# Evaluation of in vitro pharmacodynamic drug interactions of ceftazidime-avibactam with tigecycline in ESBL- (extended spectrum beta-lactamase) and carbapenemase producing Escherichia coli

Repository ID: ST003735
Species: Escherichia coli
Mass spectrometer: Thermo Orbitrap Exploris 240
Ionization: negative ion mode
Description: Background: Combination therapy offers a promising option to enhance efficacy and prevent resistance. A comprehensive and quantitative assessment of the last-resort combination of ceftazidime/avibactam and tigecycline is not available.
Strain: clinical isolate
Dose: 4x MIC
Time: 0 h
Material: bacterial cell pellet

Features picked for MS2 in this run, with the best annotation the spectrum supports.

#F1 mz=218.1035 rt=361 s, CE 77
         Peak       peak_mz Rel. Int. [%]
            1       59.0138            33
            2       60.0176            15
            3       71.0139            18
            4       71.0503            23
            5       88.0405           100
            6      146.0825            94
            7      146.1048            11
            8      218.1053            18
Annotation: pantothenic acid, C9H17NO5, [M-H]-, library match (level 2). SMILES CC(C)(CO)C(O)C(=O)NCCC(=O)O. (Organic oxygen compounds / Organooxygen compounds).
Fragment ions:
  59.0138 C2H3O2- acetate or sugar cross-ring ion
  71.0139 C3H3O2-
  71.0503 C4H7O- (*C(C)(C)CO)
  88.0405 C3H6NO2-
  146.0825 C6H12NO3- (*NC(=O)C(O)C(C)(C)CO)
  218.1053 C9H16NO5- precursor

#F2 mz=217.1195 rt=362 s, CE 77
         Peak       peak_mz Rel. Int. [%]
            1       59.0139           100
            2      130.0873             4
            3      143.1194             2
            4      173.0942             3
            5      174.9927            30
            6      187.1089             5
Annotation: The ion is C9H17N2O4-.
Fragment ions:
  59.0139 C2H3O2-
  187.1089 C8H15N2O3- loss of CH2O

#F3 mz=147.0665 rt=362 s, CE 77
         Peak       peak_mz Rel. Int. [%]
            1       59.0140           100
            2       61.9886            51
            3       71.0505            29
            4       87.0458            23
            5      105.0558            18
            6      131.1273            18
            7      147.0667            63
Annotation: The ion is C6H11O4-.
Fragment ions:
  59.0140 C2H3O2- loss of C4H8O2
  71.0505 C4H7O- loss of C2H4O3
  87.0458 C4H7O2- loss of C2H4O2
  105.0558 C4H9O3- loss of C2H2O
  147.0667 C6H11O4- precursor

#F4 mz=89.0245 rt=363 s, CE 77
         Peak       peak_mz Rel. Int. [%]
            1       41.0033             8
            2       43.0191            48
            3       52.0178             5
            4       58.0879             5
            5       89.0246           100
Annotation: The ion is C3H5O3-.
Fragment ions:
  41.0033 C2HO- loss of CH4O2
  43.0191 C2H3O- loss of CH2O2
  89.0246 C3H5O3- precursor

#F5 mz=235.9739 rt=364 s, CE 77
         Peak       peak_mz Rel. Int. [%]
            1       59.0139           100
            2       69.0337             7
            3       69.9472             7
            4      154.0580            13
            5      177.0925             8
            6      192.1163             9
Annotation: Unassigned.

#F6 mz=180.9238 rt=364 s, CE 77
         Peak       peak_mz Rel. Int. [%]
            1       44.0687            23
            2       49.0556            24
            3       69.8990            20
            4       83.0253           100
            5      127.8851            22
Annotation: Unassigned.

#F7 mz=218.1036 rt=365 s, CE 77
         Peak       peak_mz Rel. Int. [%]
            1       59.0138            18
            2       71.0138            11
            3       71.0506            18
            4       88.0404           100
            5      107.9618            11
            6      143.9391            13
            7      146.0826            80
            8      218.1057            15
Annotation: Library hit: pantothenic acid; C9H17NO5; [M-H]-; CC(C)(CO)C(O)C(=O)NCCC(=O)O. Belongs to Organic oxygen compounds / Organooxygen compounds.
Fragment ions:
  59.0138 C2H3O2- acetate or sugar cross-ring ion
  71.0138 C3H3O2-
  71.0506 C4H7O- (*C(C)(C)CO)
  88.0404 C3H6NO2-
  146.0826 C6H12NO3- (*NC(=O)C(O)C(C)(C)CO)
  218.1057 C9H16NO5- precursor

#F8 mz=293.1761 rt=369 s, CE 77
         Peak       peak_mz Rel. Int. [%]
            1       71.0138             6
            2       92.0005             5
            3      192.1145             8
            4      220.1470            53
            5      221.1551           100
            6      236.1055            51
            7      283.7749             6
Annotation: Unassigned.
